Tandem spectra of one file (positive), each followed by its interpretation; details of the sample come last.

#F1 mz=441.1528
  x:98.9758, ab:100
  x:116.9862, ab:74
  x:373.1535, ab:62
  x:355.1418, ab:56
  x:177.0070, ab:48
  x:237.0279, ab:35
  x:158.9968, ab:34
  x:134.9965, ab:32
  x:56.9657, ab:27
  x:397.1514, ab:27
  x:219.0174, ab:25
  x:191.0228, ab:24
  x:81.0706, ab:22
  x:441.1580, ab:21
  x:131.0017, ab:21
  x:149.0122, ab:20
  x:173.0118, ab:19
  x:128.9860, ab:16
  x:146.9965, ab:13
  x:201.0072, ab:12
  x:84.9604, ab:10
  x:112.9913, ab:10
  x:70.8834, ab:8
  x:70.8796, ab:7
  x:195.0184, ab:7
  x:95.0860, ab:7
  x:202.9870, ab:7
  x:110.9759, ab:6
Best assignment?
Unassigned. CE 27.5.

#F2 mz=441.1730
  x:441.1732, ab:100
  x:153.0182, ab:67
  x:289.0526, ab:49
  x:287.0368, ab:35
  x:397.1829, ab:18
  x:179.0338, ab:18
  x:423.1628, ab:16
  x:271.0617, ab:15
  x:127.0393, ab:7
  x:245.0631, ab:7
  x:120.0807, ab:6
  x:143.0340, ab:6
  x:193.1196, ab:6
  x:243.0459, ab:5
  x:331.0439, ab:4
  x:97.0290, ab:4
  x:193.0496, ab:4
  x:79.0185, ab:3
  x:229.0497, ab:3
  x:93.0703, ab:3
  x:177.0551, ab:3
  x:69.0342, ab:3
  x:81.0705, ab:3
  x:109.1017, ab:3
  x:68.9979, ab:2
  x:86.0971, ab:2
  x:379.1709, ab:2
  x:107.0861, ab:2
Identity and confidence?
Likely formula C19H30O10 ([M+Na]+, ion C19H30NaO10+). Estimated probability 0.97. CE 27.5.
Peak assignments: m/z 441.1732 precursor | m/z 423.1628 C19H28NaO9+ | m/z 397.1829 C18H30NaO8+ | m/z 289.0526 C9H14NaO9+ | m/z 287.0368 C9H12NaO9+ | m/z 245.0631 C8H14NaO7+ | m/z 229.0497 C13H9O4+ | m/z 193.1196 C10H18NaO2+ | m/z 193.0496 C10H9O4+ | m/z 179.0338 C9H7O4+ | m/z 177.0551 C10H9O3+ | m/z 153.0182 C7H5O4+ | m/z 143.0340 C6H7O4+ | m/z 127.0393 C6H7O3+ | m/z 97.0290 C5H5O2+ | m/z 93.0703 C7H9+ | m/z 79.0185 C5H3O+

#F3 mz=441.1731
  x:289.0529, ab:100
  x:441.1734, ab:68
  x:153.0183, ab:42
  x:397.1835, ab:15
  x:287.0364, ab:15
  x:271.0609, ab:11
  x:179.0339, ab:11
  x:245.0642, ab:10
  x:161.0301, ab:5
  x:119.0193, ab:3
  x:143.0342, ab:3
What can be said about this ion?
Likely formula C19H30O10 ([M+Na]+, ion C19H30NaO10+). Estimated probability 0.99. CE 27.5.
Peak assignments: m/z 441.1734 precursor | m/z 397.1835 C18H30NaO8+ | m/z 289.0529 C9H14NaO9+ | m/z 245.0642 C8H14NaO7+ | m/z 179.0339 C9H7O4+ | m/z 153.0183 C7H5O4+

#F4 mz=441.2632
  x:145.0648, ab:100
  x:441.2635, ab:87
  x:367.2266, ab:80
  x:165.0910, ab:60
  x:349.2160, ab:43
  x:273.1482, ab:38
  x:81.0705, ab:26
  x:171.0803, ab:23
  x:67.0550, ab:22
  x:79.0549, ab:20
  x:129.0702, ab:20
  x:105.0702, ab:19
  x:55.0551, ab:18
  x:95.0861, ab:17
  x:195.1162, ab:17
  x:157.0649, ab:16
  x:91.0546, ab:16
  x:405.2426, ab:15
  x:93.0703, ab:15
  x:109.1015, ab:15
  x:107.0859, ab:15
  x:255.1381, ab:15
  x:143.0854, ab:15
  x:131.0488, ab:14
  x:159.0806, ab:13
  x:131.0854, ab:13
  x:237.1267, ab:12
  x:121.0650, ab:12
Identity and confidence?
Composition C27H37O5+; not identified further. Estimated probability 0.93. CE 27.5.
Peak assignments: m/z 441.2635 precursor | m/z 405.2426 C27H33O3+ | m/z 367.2266 C24H31O3+ | m/z 349.2160 C24H29O2+ | m/z 273.1482 C17H21O3+ | m/z 255.1381 C17H19O2+ | m/z 237.1267 C17H17O+ | m/z 195.1162 C15H15+ | m/z 171.0803 C12H11O+ | m/z 165.0910 C10H13O2+ | m/z 159.0806 C11H11O+ | m/z 157.0649 C11H9O+ | m/z 145.0648 C10H9O+ | m/z 143.0854 C11H11+ | m/z 131.0854 C10H11+ | m/z 131.0488 C9H7O+ | m/z 129.0702 C10H9+ | m/z 121.0650 C8H9O+ | m/z 109.1015 C8H13+ | m/z 107.0859 C8H11+ | m/z 105.0702 C8H9+ | m/z 95.0861 C7H11+ | m/z 93.0703 C7H9+ | m/z 91.0546 C7H7+ | m/z 81.0705 C6H9+ | m/z 79.0549 C6H7+ | m/z 67.0550 C5H7+ | m/z 55.0551 C4H7+

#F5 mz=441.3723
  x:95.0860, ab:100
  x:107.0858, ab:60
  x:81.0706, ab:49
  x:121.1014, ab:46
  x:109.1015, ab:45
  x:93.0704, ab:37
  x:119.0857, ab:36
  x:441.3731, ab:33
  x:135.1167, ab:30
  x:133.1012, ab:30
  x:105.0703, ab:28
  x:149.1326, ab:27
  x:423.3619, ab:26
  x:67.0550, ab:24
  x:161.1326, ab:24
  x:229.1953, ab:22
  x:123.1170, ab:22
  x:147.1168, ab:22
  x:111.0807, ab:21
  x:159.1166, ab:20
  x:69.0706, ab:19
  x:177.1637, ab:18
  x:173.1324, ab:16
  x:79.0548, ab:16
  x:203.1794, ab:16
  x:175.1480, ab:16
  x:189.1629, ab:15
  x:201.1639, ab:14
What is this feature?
Composition C30H49O2+; not identified further. Class: Prenol lipids. Estimated probability 1.00. CE 27.5.
Candidates for C30H48O2 [M+H]+, with the chance of each: allobetulone, CC1(C)CCC23CCC4(C)C(CCC5C6(C)CCC(=O)C(C)(C)C6CCC54C)C2C1OC3: 0.08 | Betulinaldehyde, C=C(C)C1CCC2(C=O)CCC3(C)C(CCC4C5(C)CCC(O)C(C)(C)C5CCC43C)C12: 0.04 | CC1(C)CCC23CCC4(C)C(CCC5C6(C)C(=O)CCC(C)(C)C6CCC54C)C2C1OC3: 0.04 | C=C(C=O)C1CCC2(C)CCC3(C)C(CCC4C5(C)CCC(O)C(C)(C)C5CCC43C)C12: 0.03 | not listed: 0.81
Peak assignments: m/z 441.3731 precursor | m/z 423.3619 C30H47O+ | m/z 229.1953 C17H25+ | m/z 203.1794 C15H23+ | m/z 201.1639 C15H21+ | m/z 189.1629 C14H21+ | m/z 177.1637 C13H21+ | m/z 175.1480 C13H19+ | m/z 173.1324 C13H17+ | m/z 161.1326 C12H17+ | m/z 159.1166 C12H15+ | m/z 149.1326 C11H17+ | m/z 147.1168 C11H15+ | m/z 135.1167 C10H15+ | m/z 133.1012 C10H13+ | m/z 123.1170 C9H15+ | m/z 121.1014 C9H13+ | m/z 119.0857 C9H11+ | m/z 111.0807 C7H11O+ | m/z 109.1015 C8H13+ | m/z 107.0858 C8H11+ | m/z 105.0703 C8H9+ | m/z 95.0860 C7H11+ | m/z 93.0704 C7H9+ | m/z 81.0706 C6H9+ | m/z 79.0548 C6H7+ | m/z 69.0706 C5H9+ | m/z 67.0550 C5H7+

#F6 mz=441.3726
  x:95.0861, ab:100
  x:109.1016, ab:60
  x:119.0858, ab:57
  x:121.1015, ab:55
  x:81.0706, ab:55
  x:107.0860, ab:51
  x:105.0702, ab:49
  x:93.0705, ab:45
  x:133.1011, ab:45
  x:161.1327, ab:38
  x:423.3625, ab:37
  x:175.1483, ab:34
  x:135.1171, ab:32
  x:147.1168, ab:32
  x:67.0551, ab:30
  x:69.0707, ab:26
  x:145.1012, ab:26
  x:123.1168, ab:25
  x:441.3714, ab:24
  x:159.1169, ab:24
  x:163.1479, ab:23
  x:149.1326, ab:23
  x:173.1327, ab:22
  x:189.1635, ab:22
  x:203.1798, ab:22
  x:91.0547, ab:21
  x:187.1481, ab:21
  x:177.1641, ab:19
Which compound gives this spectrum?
Composition C30H49O2+; not identified further. Class: Prenol lipids. Estimated probability 1.00. CE 27.5.
Candidates for C30H48O2 [M+H]+, with the chance of each: allobetulone, CC1(C)CCC23CCC4(C)C(CCC5C6(C)CCC(=O)C(C)(C)C6CCC54C)C2C1OC3: 0.08 | Betulinaldehyde, C=C(C)C1CCC2(C=O)CCC3(C)C(CCC4C5(C)CCC(O)C(C)(C)C5CCC43C)C12: 0.04 | CC1(C)CCC23CCC4(C)C(CCC5C6(C)C(=O)CCC(C)(C)C6CCC54C)C2C1OC3: 0.04 | C=C(C=O)C1CCC2(C)CCC3(C)C(CCC4C5(C)CCC(O)C(C)(C)C5CCC43C)C12: 0.03 | not listed: 0.81
Peak assignments: m/z 441.3714 precursor | m/z 423.3625 C30H47O+ | m/z 203.1798 C15H23+ | m/z 189.1635 C14H21+ | m/z 187.1481 C14H19+ | m/z 177.1641 C13H21+ | m/z 175.1483 C13H19+ | m/z 173.1327 C13H17+ | m/z 163.1479 C12H19+ | m/z 161.1327 C12H17+ | m/z 159.1169 C12H15+ | m/z 149.1326 C11H17+ | m/z 147.1168 C11H15+ | m/z 145.1012 C11H13+ | m/z 135.1171 C10H15+ | m/z 133.1011 C10H13+ | m/z 123.1168 C9H15+ | m/z 121.1015 C9H13+ | m/z 119.0858 C9H11+ | m/z 109.1016 C8H13+ | m/z 107.0860 C8H11+ | m/z 105.0702 C8H9+ | m/z 95.0861 C7H11+ | m/z 93.0705 C7H9+ | m/z 91.0547 C7H7+ | m/z 81.0706 C6H9+ | m/z 69.0707 C5H9+ | m/z 67.0551 C5H7+

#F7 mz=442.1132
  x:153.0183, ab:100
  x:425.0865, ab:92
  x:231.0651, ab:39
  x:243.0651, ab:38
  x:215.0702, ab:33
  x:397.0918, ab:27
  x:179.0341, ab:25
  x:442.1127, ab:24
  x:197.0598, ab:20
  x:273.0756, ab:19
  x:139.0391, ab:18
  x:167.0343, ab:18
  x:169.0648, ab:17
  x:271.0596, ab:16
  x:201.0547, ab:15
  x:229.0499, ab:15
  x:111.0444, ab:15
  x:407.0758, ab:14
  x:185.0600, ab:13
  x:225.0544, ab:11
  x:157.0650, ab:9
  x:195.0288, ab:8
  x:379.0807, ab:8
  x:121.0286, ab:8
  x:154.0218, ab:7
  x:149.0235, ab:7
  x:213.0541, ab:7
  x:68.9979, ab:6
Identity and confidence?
Composition C22H20NO9+; not identified further. Estimated probability 0.99. CE 27.5.
Peak assignments: m/z 442.1127 precursor | m/z 425.0865 C22H17O9+ | m/z 407.0758 C22H15O8+ | m/z 397.0918 C21H17O8+ | m/z 379.0807 C21H15O7+ | m/z 273.0756 C15H13O5+ | m/z 271.0596 C15H11O5+ | m/z 243.0651 C14H11O4+ | m/z 231.0651 C13H11O4+ | m/z 229.0499 C13H9O4+ | m/z 225.0544 C14H9O3+ | m/z 215.0702 C13H11O3+ | m/z 213.0541 C13H9O3+ | m/z 201.0547 C12H9O3+ | m/z 197.0598 C13H9O2+ | m/z 195.0288 C9H7O5+ | m/z 185.0600 C12H9O2+ | m/z 179.0341 C9H7O4+ | m/z 169.0648 C12H9O+ | m/z 167.0343 C8H7O4+ | m/z 157.0650 C11H9O+ | m/z 153.0183 C7H5O4+ | m/z 149.0235 C8H5O3+ | m/z 139.0391 C7H7O3+ | m/z 121.0286 C7H5O2+ | m/z 111.0444 C6H7O2+ | m/z 68.9979 C3HO2+

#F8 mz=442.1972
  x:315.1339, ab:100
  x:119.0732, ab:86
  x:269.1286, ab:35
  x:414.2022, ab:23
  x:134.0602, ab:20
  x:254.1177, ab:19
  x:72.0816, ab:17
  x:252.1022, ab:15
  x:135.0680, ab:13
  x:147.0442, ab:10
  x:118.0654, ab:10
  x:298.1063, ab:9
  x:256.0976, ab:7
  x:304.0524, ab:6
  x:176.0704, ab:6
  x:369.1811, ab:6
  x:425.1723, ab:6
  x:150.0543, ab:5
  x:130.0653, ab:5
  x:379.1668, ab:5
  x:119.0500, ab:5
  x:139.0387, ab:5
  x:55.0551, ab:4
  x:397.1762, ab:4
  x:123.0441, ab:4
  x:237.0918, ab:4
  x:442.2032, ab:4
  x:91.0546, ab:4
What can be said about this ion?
Likely formula C23H27N3O6 ([M+H]+, ion C23H28N3O6+). Class: Carboxylic acids and derivatives. Estimated probability 0.95. CE 27.5.
Candidates for C23H27N3O6 [M+H]+, with the chance of each: CC(C)C1NC(=O)C(N)Cc2ccc(O)c(c2)Oc2ccc(cc2)CC(C(=O)O)NC1=O (in silico): 0.17 | not listed: 0.83
Peak assignments: m/z 414.2022 C22H28N3O5+ | m/z 397.1762 C22H25N2O5+ | m/z 369.1811 C21H25N2O4+ | m/z 315.1339 C17H19N2O4+ | m/z 269.1286 C16H17N2O2+ | m/z 256.0976 C15H14NO3+ | m/z 254.1177 C16H16NO2+ | m/z 252.1022 C16H14NO2+ | m/z 237.0918 C16H13O2+ | m/z 176.0704 C10H10NO2+ | m/z 150.0543 C8H8NO2+ | m/z 147.0442 C9H7O2+ | m/z 139.0387 C7H7O3+ | m/z 135.0680 C8H9NO+• | m/z 134.0602 C8H8NO+ | m/z 130.0653 C9H8N+ | m/z 123.0441 C7H7O2+ | m/z 119.0732 C8H9N+• | m/z 119.0500 C8H7O+ | m/z 118.0654 C8H8N+ | m/z 91.0546 C7H7+ | m/z 72.0816 C4H10N+ | m/z 55.0551 C4H7+

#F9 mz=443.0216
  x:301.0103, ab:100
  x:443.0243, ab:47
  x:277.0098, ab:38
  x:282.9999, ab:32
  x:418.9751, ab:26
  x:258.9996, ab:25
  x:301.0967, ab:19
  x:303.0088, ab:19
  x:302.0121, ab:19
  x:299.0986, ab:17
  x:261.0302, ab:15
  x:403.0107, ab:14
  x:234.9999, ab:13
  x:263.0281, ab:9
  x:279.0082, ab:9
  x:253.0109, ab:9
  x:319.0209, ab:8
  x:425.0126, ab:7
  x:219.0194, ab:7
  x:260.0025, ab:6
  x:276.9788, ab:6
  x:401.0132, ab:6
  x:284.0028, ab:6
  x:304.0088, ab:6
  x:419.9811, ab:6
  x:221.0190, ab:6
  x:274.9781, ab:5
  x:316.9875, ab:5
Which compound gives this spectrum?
Not annotated. CE 27.5.

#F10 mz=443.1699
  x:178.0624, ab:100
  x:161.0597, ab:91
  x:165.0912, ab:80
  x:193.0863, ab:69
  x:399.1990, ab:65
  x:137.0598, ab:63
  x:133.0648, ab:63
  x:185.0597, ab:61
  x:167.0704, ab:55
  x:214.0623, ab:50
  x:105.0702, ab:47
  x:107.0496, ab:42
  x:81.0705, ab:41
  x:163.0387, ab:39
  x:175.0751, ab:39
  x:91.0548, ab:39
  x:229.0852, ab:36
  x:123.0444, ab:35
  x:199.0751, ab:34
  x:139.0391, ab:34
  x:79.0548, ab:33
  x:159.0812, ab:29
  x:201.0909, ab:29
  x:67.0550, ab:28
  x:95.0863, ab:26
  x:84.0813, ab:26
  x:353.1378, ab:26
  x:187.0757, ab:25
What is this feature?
Formula C24H26O8 ([M+H]+), rings plus double bonds: 12. No structure assigned. CE 27.5.
Peak assignments: m/z 353.1378 C21H21O5+ | m/z 229.0852 C14H13O3+ | m/z 214.0623 C13H10O3+• | m/z 201.0909 C13H13O2+ | m/z 199.0751 C13H11O2+ | m/z 193.0863 C11H13O3+ | m/z 187.0757 C12H11O2+ | m/z 185.0597 C12H9O2+ | m/z 178.0624 C10H10O3+• | m/z 175.0751 C11H11O2+ | m/z 167.0704 C9H11O3+ | m/z 165.0912 C10H13O2+ | m/z 163.0387 C9H7O3+ | m/z 161.0597 C10H9O2+ | m/z 159.0812 C11H11O+ | m/z 139.0391 C7H7O3+ | m/z 137.0598 C8H9O2+ | m/z 133.0648 C9H9O+ | m/z 123.0444 C7H7O2+ | m/z 107.0496 C7H7O+ | m/z 105.0702 C8H9+ | m/z 95.0863 C7H11+ | m/z 91.0548 C7H7+ | m/z 81.0705 C6H9+ | m/z 79.0548 C6H7+ | m/z 67.0550 C5H7+

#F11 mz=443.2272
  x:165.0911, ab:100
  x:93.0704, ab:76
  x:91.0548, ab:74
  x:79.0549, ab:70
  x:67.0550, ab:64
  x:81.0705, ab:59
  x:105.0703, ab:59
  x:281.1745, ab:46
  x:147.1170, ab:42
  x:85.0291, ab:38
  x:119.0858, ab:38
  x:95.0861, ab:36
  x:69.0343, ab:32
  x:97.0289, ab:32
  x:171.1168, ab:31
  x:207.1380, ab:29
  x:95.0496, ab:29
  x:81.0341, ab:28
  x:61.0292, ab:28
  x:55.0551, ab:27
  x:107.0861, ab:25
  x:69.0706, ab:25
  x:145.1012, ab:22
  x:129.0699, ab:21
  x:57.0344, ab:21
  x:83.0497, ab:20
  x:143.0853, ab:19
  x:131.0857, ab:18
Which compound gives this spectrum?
Composition C22H35O9+; not identified further. Estimated probability 0.98. CE 27.5.
Peak assignments: m/z 281.1745 C16H25O4+ | m/z 207.1380 C13H19O2+ | m/z 171.1168 C13H15+ | m/z 165.0911 C10H13O2+ | m/z 147.1170 C11H15+ | m/z 145.1012 C11H13+ | m/z 143.0853 C11H11+ | m/z 131.0857 C10H11+ | m/z 129.0699 C10H9+ | m/z 119.0858 C9H11+ | m/z 107.0861 C8H11+ | m/z 105.0703 C8H9+ | m/z 97.0289 C5H5O2+ | m/z 95.0861 C7H11+ | m/z 95.0496 C6H7O+ | m/z 93.0704 C7H9+ | m/z 91.0548 C7H7+ | m/z 85.0291 C4H5O2+ | m/z 83.0497 C5H7O+ | m/z 81.0705 C6H9+ | m/z 81.0341 C5H5O+ | m/z 79.0549 C6H7+ | m/z 69.0706 C5H9+ | m/z 69.0343 C4H5O+ | m/z 67.0550 C5H7+ | m/z 61.0292 C2H5O2+ | m/z 57.0344 C3H5O+ | m/z 55.0551 C4H7+

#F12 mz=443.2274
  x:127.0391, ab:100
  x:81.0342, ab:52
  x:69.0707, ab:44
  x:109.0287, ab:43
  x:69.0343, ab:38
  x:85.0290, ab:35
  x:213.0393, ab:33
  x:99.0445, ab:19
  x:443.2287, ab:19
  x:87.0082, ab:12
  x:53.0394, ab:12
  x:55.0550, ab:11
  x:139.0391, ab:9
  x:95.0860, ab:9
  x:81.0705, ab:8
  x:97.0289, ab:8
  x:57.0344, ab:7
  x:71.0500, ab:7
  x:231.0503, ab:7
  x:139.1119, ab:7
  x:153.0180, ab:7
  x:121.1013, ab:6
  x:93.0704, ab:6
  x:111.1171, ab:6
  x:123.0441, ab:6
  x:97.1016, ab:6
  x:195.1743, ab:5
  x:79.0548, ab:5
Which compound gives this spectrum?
Composition C22H35O9+; not identified further. Estimated probability 0.95. CE 27.5.
Peak assignments: m/z 443.2287 precursor | m/z 231.0503 C9H11O7+ | m/z 213.0393 C9H9O6+ | m/z 195.1743 C13H23O+ | m/z 153.0180 C7H5O4+ | m/z 139.1119 C9H15O+ | m/z 139.0391 C7H7O3+ | m/z 127.0391 C6H7O3+ | m/z 123.0441 C7H7O2+ | m/z 121.1013 C9H13+ | m/z 111.1171 C8H15+ | m/z 109.0287 C6H5O2+ | m/z 99.0445 C5H7O2+ | m/z 97.1016 C7H13+ | m/z 97.0289 C5H5O2+ | m/z 95.0860 C7H11+ | m/z 93.0704 C7H9+ | m/z 87.0082 C3H3O3+ | m/z 85.0290 C4H5O2+ | m/z 81.0705 C6H9+ | m/z 81.0342 C5H5O+ | m/z 79.0548 C6H7+ | m/z 71.0500 C4H7O+ | m/z 69.0707 C5H9+ | m/z 69.0343 C4H5O+ | m/z 57.0344 C3H5O+ | m/z 55.0550 C4H7+ | m/z 53.0394 C4H5+

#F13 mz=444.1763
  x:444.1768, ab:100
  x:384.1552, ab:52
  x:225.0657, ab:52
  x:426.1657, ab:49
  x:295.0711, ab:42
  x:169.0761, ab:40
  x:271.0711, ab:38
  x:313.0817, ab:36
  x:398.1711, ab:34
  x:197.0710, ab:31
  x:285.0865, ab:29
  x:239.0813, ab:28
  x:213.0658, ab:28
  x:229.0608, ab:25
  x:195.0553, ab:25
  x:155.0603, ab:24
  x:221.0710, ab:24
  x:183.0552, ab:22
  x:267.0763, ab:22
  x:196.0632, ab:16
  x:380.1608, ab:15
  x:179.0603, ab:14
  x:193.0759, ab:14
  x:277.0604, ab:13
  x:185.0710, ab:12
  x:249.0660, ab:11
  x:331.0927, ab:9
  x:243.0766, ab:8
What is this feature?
Likely formula C22H25N3O7 ([M+H]+, ion C22H26N3O7+). Estimated probability 0.99. CE 27.5.
Peak assignments: m/z 444.1768 precursor | m/z 426.1657 C22H24N3O6+ | m/z 398.1711 C21H24N3O5+ | m/z 384.1552 C20H22N3O5+ | m/z 380.1608 C21H22N3O4+ | m/z 331.0927 C16H15N2O6+ | m/z 313.0817 C16H13N2O5+ | m/z 295.0711 C16H11N2O4+ | m/z 285.0865 C15H13N2O4+ | m/z 271.0711 C14H11N2O4+ | m/z 267.0763 C15H11N2O3+ | m/z 249.0660 C15H9N2O2+ | m/z 243.0766 C13H11N2O3+ | m/z 239.0813 C14H11N2O2+ | m/z 229.0608 C12H9N2O3+ | m/z 225.0657 C13H9N2O2+ | m/z 221.0710 C14H9N2O+ | m/z 213.0658 C12H9N2O2+ | m/z 197.0710 C12H9N2O+ | m/z 196.0632 C12H8N2O+• | m/z 195.0553 C12H7N2O+ | m/z 193.0759 C13H9N2+ | m/z 185.0710 C11H9N2O+ | m/z 183.0552 C11H7N2O+ | m/z 179.0603 C12H7N2+ | m/z 169.0761 C11H9N2+ | m/z 155.0603 C10H7N2+

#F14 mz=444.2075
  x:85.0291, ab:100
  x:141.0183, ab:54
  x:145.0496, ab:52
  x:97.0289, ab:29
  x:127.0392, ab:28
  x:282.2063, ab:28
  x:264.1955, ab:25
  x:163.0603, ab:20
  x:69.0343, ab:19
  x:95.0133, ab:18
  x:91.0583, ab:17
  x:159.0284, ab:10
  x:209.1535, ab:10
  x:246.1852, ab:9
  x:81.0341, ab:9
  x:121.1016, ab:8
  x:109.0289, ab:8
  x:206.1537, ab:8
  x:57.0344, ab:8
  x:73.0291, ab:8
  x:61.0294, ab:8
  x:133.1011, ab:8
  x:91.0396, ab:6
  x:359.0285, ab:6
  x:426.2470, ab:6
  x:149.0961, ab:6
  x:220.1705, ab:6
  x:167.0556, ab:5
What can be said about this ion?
Composition C17H34NO12+; not identified further. Estimated probability 1.00. CE 27.5.
Peak assignments: m/z 264.1955 C16H26NO2+ | m/z 246.1852 C16H24NO+ | m/z 220.1705 C14H22NO+ | m/z 209.1535 C13H21O2+ | m/z 206.1537 C13H20NO+ | m/z 167.0556 C5H11O6+ | m/z 163.0603 C6H11O5+ | m/z 159.0284 C6H7O5+ | m/z 149.0961 C10H13O+ | m/z 145.0496 C6H9O4+ | m/z 141.0183 C6H5O4+ | m/z 133.1011 C10H13+ | m/z 127.0392 C6H7O3+ | m/z 121.1016 C9H13+ | m/z 109.0289 C6H5O2+ | m/z 97.0289 C5H5O2+ | m/z 95.0133 C5H3O2+ | m/z 91.0396 C3H7O3+ | m/z 85.0291 C4H5O2+ | m/z 81.0341 C5H5O+ | m/z 73.0291 C3H5O2+ | m/z 69.0343 C4H5O+ | m/z 61.0294 C2H5O2+ | m/z 57.0344 C3H5O+

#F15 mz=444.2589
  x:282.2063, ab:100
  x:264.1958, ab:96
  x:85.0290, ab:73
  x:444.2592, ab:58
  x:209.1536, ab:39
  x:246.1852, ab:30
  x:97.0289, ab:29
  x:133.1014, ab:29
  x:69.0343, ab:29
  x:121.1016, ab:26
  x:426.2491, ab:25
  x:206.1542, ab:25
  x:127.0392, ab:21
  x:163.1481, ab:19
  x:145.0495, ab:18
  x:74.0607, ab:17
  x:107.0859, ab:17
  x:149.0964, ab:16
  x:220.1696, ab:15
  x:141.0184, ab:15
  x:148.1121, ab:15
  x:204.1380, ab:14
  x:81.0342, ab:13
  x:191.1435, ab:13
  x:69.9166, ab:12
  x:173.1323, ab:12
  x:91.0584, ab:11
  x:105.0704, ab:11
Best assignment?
Composition C22H38NO8+; not identified further. Estimated probability 0.97. CE 27.5.
Peak assignments: m/z 444.2592 precursor | m/z 426.2491 C22H36NO7+ | m/z 282.2063 C16H28NO3+ | m/z 264.1958 C16H26NO2+ | m/z 246.1852 C16H24NO+ | m/z 220.1696 C14H22NO+ | m/z 209.1536 C13H21O2+ | m/z 206.1542 C13H20NO+ | m/z 204.1380 C13H18NO+ | m/z 191.1435 C13H19O+ | m/z 173.1323 C13H17+ | m/z 163.1481 C12H19+ | m/z 149.0964 C10H13O+ | m/z 148.1121 C10H14N+ | m/z 145.0495 C6H9O4+ | m/z 141.0184 C6H5O4+ | m/z 133.1014 C10H13+ | m/z 127.0392 C6H7O3+ | m/z 121.1016 C9H13+ | m/z 107.0859 C8H11+ | m/z 105.0704 C8H9+ | m/z 97.0289 C5H5O2+ | m/z 85.0290 C4H5O2+ | m/z 81.0342 C5H5O+ | m/z 74.0607 C3H8NO+ | m/z 69.0343 C4H5O+

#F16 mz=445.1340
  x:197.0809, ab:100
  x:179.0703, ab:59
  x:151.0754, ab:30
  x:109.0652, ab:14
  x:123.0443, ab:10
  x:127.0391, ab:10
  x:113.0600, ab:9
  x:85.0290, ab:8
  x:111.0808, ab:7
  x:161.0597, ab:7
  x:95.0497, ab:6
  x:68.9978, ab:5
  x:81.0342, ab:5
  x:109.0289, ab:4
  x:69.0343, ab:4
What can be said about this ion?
Likely formula C19H24O12 ([M+H]+, ion C19H25O12+). Class: Organooxygen compounds. Estimated probability 0.90. CE 27.5.
Peak assignments: m/z 197.0809 C10H13O4+ | m/z 179.0703 C10H11O3+ | m/z 161.0597 C10H9O2+ | m/z 151.0754 C9H11O2+ | m/z 127.0391 C6H7O3+ | m/z 123.0443 C7H7O2+ | m/z 113.0600 C6H9O2+ | m/z 111.0808 C7H11O+ | m/z 109.0652 C7H9O+ | m/z 109.0289 C6H5O2+ | m/z 95.0497 C6H7O+ | m/z 85.0290 C4H5O2+ | m/z 81.0342 C5H5O+ | m/z 68.9978 C3HO2+

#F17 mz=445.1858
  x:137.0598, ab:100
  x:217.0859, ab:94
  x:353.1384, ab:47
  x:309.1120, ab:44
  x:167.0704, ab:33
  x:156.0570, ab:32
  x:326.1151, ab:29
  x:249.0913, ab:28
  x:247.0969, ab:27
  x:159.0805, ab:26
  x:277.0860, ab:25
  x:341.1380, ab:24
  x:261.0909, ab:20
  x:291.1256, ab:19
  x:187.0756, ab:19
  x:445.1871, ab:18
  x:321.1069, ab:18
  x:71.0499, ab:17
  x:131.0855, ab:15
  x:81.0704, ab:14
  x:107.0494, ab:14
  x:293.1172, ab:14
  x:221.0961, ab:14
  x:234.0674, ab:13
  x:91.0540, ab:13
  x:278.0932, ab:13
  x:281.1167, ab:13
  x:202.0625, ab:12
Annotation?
Composition C24H29O8+; not identified further. Estimated probability 0.96. CE 27.5.
Peak assignments: m/z 445.1871 precursor | m/z 353.1384 C21H21O5+ | m/z 341.1380 C20H21O5+ | m/z 326.1151 C19H18O5+• | m/z 309.1120 C19H17O4+ | m/z 293.1172 C19H17O3+ | m/z 281.1167 C18H17O3+ | m/z 278.0932 C18H14O3+• | m/z 249.0913 C17H13O2+ | m/z 247.0969 C14H15O4+ | m/z 234.0674 C16H10O2+• | m/z 221.0961 C16H13O+ | m/z 217.0859 C13H13O3+ | m/z 202.0625 C12H10O3+• | m/z 187.0756 C12H11O2+ | m/z 167.0704 C9H11O3+ | m/z 159.0805 C11H11O+ | m/z 156.0570 C11H8O+• | m/z 137.0598 C8H9O2+ | m/z 131.0855 C10H11+ | m/z 107.0494 C7H7O+ | m/z 91.0540 C7H7+ | m/z 81.0704 C6H9+ | m/z 71.0499 C4H7O+

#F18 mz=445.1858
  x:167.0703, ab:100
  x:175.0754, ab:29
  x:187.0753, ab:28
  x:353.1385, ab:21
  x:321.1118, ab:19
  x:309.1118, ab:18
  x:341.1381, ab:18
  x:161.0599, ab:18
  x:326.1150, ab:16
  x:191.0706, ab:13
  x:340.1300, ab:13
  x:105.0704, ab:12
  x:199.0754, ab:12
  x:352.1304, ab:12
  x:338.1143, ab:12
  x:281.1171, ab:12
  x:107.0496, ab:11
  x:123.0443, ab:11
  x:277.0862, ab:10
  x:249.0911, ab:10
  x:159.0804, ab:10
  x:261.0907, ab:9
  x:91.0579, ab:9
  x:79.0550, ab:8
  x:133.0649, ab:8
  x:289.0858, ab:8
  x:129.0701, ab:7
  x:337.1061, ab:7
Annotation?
Likely formula C24H28O8 ([M+H]+, ion C24H29O8+). Estimated probability 0.83. CE 27.5.
Peak assignments: m/z 353.1385 C21H21O5+ | m/z 352.1304 C21H20O5+• | m/z 341.1381 C20H21O5+ | m/z 340.1300 C20H20O5+• | m/z 338.1143 C20H18O5+• | m/z 326.1150 C19H18O5+• | m/z 309.1118 C19H17O4+ | m/z 281.1171 C18H17O3+ | m/z 249.0911 C17H13O2+ | m/z 199.0754 C13H11O2+ | m/z 191.0706 C11H11O3+ | m/z 187.0753 C12H11O2+ | m/z 175.0754 C11H11O2+ | m/z 167.0703 C9H11O3+ | m/z 161.0599 C10H9O2+ | m/z 159.0804 C11H11O+ | m/z 133.0649 C9H9O+ | m/z 129.0701 C10H9+ | m/z 123.0443 C7H7O2+ | m/z 107.0496 C7H7O+ | m/z 105.0704 C8H9+ | m/z 79.0550 C6H7+

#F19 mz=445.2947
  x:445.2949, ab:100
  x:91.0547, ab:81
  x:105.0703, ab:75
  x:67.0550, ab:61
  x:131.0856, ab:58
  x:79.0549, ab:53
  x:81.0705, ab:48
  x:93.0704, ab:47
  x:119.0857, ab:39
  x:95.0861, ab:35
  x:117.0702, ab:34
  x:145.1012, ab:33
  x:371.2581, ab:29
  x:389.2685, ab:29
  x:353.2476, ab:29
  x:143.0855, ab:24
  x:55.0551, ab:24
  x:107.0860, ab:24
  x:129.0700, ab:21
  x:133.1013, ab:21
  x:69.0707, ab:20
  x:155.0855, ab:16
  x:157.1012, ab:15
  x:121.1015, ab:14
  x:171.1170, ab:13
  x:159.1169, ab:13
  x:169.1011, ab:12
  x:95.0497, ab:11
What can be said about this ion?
Composition C27H41O5+; not identified further. Estimated probability 0.99. CE 27.5.
Peak assignments: m/z 445.2949 precursor | m/z 389.2685 C24H37O4+ | m/z 371.2581 C24H35O3+ | m/z 353.2476 C24H33O2+ | m/z 171.1170 C13H15+ | m/z 169.1011 C13H13+ | m/z 159.1169 C12H15+ | m/z 157.1012 C12H13+ | m/z 155.0855 C12H11+ | m/z 145.1012 C11H13+ | m/z 143.0855 C11H11+ | m/z 133.1013 C10H13+ | m/z 131.0856 C10H11+ | m/z 129.0700 C10H9+ | m/z 121.1015 C9H13+ | m/z 119.0857 C9H11+ | m/z 117.0702 C9H9+ | m/z 107.0860 C8H11+ | m/z 105.0703 C8H9+ | m/z 95.0861 C7H11+ | m/z 95.0497 C6H7O+ | m/z 93.0704 C7H9+ | m/z 91.0547 C7H7+ | m/z 81.0705 C6H9+ | m/z 79.0549 C6H7+ | m/z 69.0707 C5H9+ | m/z 67.0550 C5H7+ | m/z 55.0551 C4H7+

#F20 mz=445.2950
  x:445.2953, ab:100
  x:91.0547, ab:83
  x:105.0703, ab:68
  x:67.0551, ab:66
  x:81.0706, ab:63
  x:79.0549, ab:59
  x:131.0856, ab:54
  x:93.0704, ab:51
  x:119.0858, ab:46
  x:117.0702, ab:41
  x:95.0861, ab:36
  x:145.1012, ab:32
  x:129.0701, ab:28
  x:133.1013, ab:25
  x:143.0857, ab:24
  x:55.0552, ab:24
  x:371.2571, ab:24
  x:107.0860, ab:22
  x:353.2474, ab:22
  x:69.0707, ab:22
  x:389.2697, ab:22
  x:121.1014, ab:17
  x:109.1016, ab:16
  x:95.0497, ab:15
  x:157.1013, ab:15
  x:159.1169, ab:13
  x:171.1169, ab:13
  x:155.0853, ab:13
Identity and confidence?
Composition C27H41O5+; not identified further. Estimated probability 0.99. CE 27.5.
Peak assignments: m/z 445.2953 precursor | m/z 389.2697 C24H37O4+ | m/z 371.2571 C24H35O3+ | m/z 353.2474 C24H33O2+ | m/z 171.1169 C13H15+ | m/z 159.1169 C12H15+ | m/z 157.1013 C12H13+ | m/z 155.0853 C12H11+ | m/z 145.1012 C11H13+ | m/z 143.0857 C11H11+ | m/z 133.1013 C10H13+ | m/z 131.0856 C10H11+ | m/z 129.0701 C10H9+ | m/z 121.1014 C9H13+ | m/z 119.0858 C9H11+ | m/z 117.0702 C9H9+ | m/z 109.1016 C8H13+ | m/z 107.0860 C8H11+ | m/z 105.0703 C8H9+ | m/z 95.0861 C7H11+ | m/z 95.0497 C6H7O+ | m/z 93.0704 C7H9+ | m/z 91.0547 C7H7+ | m/z 81.0706 C6H9+ | m/z 79.0549 C6H7+ | m/z 69.0707 C5H9+ | m/z 67.0551 C5H7+ | m/z 55.0552 C4H7+

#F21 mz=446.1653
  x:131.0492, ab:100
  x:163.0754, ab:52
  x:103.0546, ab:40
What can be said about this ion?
Likely formula C19H24O11 ([M+NH4]+, ion C19H28NO11+). Estimated probability 0.99. CE 27.5.
Candidates for C19H24O11 [M+NH4]+, with the chance of each: COc1cc(C=CCO)ccc1OC1OC(COC(=O)CC(=O)O)C(O)C(O)C1O (in silico): 0.16 | COc1cc(C=CCOC2OC(COC(=O)CC(=O)O)C(O)C(O)C2O)ccc1O (in silico): 0.03 | not listed: 0.81
Peak assignments: m/z 163.0754 C10H11O2+ | m/z 131.0492 C9H7O+ | m/z 103.0546 C8H7+

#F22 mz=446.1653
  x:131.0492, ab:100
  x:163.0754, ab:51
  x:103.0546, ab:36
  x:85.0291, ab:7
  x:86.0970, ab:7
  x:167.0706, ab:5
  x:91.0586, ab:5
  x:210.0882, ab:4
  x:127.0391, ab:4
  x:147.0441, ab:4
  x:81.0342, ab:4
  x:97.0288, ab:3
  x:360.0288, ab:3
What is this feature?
Likely formula C19H24O11 ([M+NH4]+, ion C19H28NO11+). Estimated probability 0.97. CE 27.5.
Candidates for C19H24O11 [M+NH4]+, with the chance of each: COc1cc(C=CCO)ccc1OC1OC(COC(=O)CC(=O)O)C(O)C(O)C1O (in silico): 0.16 | COc1cc(C=CCOC2OC(COC(=O)CC(=O)O)C(O)C(O)C2O)ccc1O (in silico): 0.03 | not listed: 0.81
Peak assignments: m/z 167.0706 C9H11O3+ | m/z 163.0754 C10H11O2+ | m/z 131.0492 C9H7O+ | m/z 127.0391 C6H7O3+ | m/z 103.0546 C8H7+ | m/z 85.0291 C4H5O2+

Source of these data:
Source given for the study: Indigofera bungeana
MS platform: Q Exactive
Title: Reference metabolome of Indigofera bungeana, several tissues, redundant spectra removed
